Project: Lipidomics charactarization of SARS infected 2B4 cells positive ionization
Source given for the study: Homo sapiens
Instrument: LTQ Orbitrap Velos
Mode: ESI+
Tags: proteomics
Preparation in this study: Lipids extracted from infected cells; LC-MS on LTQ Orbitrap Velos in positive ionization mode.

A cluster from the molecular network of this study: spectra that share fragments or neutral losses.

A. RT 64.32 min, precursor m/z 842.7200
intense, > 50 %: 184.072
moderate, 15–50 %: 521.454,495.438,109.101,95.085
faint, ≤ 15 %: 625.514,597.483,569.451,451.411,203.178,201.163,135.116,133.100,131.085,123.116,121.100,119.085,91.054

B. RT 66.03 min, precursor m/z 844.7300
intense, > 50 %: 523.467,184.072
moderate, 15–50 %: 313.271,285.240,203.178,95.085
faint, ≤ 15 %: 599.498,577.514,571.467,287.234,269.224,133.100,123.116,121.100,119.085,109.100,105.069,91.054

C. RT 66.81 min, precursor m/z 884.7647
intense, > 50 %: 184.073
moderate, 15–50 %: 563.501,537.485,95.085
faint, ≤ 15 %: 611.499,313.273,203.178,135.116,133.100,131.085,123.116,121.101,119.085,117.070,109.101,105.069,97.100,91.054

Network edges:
C = B +C3H4 (40.035)
C = A +C3H6 (42.045)

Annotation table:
B: Lipid: TG 50:4 (C53H94O6, [M+NH4]+). Sum composition; the individual chains are not resolved.
C: Assigned ions: 563.501 C36H67O4+, 537.485 C34H65O4+, 203.178 C15H23+, 119.085 C9H11+, 109.101 C8H13+, 95.085 C7H11+. Lipid: TG 53:5 (C56H98O6, [M+NH4]+).
A: Fragments: 495.438 C31H59O4+, 95.085 C7H11+. Lipid: TG 50:5 (C53H92O6, [M+NH4]+).
